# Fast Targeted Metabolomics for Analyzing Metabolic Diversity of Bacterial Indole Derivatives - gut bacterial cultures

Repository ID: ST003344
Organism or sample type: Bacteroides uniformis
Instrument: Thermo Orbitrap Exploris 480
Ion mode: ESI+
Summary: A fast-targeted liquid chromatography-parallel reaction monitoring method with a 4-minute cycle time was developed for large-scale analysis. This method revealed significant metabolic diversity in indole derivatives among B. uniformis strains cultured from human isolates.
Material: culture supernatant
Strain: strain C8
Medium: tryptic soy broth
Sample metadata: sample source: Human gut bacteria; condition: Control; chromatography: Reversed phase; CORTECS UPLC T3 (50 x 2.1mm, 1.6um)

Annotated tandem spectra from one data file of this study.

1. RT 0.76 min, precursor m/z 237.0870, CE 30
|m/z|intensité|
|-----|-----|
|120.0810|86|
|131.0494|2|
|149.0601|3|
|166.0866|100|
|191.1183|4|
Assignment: C11H13N2O4+; most likely C11H12N2O4 as [M+H]+. No structure assigned. Class: Carboxylic acids and derivatives.
Possible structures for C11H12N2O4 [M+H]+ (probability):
- O=CNC(=O)NC(Cc1ccccc1)C(=O)O (in silico): 8%
- NC(=O)C(=O)NC(Cc1ccccc1)C(=O)O (in silico): 6%
- not listed: 86%
Peaks:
- 120.0810 C8H10N+
- 166.0866 C9H12NO2+

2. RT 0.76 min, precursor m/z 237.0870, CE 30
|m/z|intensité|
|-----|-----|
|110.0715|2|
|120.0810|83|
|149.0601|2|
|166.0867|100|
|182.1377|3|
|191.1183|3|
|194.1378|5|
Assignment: C11H13N2O4+; most likely C11H12N2O4 as [M+H]+. No structure assigned. Class: Carboxylic acids and derivatives.
Possible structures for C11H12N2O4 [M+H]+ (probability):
- O=CNC(=O)NC(Cc1ccccc1)C(=O)O (in silico): 8%
- NC(=O)C(=O)NC(Cc1ccccc1)C(=O)O (in silico): 6%
- not listed: 86%
Peaks:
- 120.0810 C8H10N+
- 166.0867 C9H12NO2+

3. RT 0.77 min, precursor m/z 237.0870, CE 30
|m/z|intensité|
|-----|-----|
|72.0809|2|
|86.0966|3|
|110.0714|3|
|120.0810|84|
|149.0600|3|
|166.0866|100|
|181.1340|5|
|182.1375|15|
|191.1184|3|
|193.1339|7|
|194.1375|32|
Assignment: C11H13N2O4+; most likely C11H12N2O4 as [M+H]+. No structure assigned. Class: Carboxylic acids and derivatives.
Possible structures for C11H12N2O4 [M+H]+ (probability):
- NC(=O)C(=O)NC(Cc1ccccc1)C(=O)O (in silico): 18%
- not listed: 82%
Peaks:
- 120.0810 C8H10N+
- 166.0866 C9H12NO2+

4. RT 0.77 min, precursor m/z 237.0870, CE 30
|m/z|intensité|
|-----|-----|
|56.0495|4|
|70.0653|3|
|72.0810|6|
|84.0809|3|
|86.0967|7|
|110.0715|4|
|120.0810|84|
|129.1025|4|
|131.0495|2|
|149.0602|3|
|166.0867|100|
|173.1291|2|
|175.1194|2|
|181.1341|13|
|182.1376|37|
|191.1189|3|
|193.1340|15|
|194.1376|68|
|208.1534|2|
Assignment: C11H13N2O4+; most likely C11H12N2O4 as [M+H]+. No structure assigned. Class: Carboxylic acids and derivatives.
Possible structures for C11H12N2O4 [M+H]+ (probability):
- NC(=O)C(=O)NC(Cc1ccccc1)C(=O)O (in silico): 18%
- not listed: 82%
Peaks:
- 56.0495 C3H6N+
- 120.0810 C8H10N+
- 166.0867 C9H12NO2+

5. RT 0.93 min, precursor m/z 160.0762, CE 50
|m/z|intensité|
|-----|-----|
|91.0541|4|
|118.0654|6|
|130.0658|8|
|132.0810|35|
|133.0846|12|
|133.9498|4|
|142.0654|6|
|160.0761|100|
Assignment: C10H10NO+; most likely C10H9NO as [M+H]+. No structure assigned. Class: Indoles and derivatives.
Possible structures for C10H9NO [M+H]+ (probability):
- Indole-3-acetaldehyde, O=CCc1c[nH]c2ccccc12: 27%
- not listed: 73%
Peaks:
- 91.0541 C7H7+
- 118.0654 C8H8N+
- 130.0658 C9H8N+
- 132.0810 C9H10N+
- 142.0654 C10H8N+
- 160.0761 C10H10NO+ (precursor)

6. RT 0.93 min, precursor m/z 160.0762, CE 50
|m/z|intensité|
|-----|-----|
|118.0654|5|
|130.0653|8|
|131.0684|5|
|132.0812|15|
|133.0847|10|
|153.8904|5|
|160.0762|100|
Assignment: C10H10NO+; most likely C10H9NO as [M+H]+. No structure assigned. Class: Indoles and derivatives.
Possible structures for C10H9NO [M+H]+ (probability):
- Indole-3-acetaldehyde, O=CCc1c[nH]c2ccccc12: 27%
- not listed: 73%
Peaks:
- 118.0654 C8H8N+
- 130.0653 C9H8N+
- 132.0812 C9H10N+
- 160.0762 C10H10NO+ (precursor)

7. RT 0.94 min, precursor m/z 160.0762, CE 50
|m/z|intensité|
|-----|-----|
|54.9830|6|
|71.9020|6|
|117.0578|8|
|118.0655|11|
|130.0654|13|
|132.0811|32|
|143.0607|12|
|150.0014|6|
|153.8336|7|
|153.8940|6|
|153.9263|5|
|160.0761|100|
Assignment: C10H10NO+; most likely C10H9NO as [M+H]+. No structure assigned.
Possible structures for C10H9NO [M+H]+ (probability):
- Indole-3-acetaldehyde, O=CCc1c[nH]c2ccccc12: 14%
- not listed: 86%
Peaks:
- 117.0578 C8H7N+•
- 118.0655 C8H8N+
- 130.0654 C9H8N+
- 132.0811 C9H10N+
- 160.0761 C10H10NO+ (precursor)

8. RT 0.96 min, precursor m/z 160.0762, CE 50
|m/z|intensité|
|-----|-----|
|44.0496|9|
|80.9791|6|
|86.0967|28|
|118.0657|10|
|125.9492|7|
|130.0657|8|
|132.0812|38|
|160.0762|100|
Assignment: C10H10NO+; most likely C10H9NO as [M+H]+. No structure assigned.
Possible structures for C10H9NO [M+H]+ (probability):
- Indole-3-acetaldehyde, O=CCc1c[nH]c2ccccc12: 24%
- not listed: 76%
Peaks:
- 44.0496 C2H6N+
- 118.0657 C8H8N+
- 130.0657 C9H8N+
- 132.0812 C9H10N+
- 160.0762 C10H10NO+ (precursor)

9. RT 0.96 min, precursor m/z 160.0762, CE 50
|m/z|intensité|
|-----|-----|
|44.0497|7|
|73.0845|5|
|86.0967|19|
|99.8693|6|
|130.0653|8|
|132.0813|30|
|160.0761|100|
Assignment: C10H10NO+; most likely C10H9NO as [M+H]+. No structure assigned.
Possible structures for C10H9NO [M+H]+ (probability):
- Indole-3-acetaldehyde, O=CCc1c[nH]c2ccccc12: 23%
- not listed: 77%
Peaks:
- 44.0497 C2H6N+
- 130.0653 C9H8N+
- 132.0813 C9H10N+
- 160.0761 C10H10NO+ (precursor)

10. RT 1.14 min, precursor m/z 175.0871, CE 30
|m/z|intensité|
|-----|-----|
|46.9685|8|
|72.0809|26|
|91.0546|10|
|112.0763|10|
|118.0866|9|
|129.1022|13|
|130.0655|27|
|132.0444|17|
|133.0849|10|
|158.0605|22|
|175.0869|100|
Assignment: Best ion formula, uncertain: C10H11N2O+.
Peaks:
- 91.0546 C7H7+
- 130.0655 C9H8N+
- 132.0444 C8H6NO+
- 158.0605 C10H8NO+
- 175.0869 C10H11N2O+ (precursor)

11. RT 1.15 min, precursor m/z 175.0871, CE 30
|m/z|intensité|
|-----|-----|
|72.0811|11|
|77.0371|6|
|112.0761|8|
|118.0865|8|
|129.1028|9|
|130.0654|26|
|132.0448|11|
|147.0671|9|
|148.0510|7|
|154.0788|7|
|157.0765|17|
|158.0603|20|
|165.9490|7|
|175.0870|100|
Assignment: Ion formula C10H11N2O+; adduct and structure open.
Possible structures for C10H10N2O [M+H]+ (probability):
- indole-3-acetamide, NC(=O)Cc1c[nH]c2ccccc12: 24%
- N-(1H-indol-3-ylmethyl)formamide, O=CNCc1c[nH]c2ccccc12: 4%
- not listed: 72%
Peaks:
- 130.0654 C9H8N+
- 132.0448 C8H6NO+
- 157.0765 C10H9N2+
- 158.0603 C10H8NO+
- 175.0870 C10H11N2O+ (precursor)

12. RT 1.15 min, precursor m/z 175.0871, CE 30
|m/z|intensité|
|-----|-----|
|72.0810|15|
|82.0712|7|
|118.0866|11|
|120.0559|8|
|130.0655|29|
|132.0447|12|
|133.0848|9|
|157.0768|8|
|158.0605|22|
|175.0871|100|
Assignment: Ion formula C10H11N2O+; adduct and structure open.
Possible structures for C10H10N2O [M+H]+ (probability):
- indole-3-acetamide, NC(=O)Cc1c[nH]c2ccccc12: 24%
- N-(1H-indol-3-ylmethyl)formamide, O=CNCc1c[nH]c2ccccc12: 4%
- not listed: 72%
Peaks:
- 130.0655 C9H8N+
- 132.0447 C8H6NO+
- 157.0768 C10H9N2+
- 158.0605 C10H8NO+
- 175.0871 C10H11N2O+ (precursor)
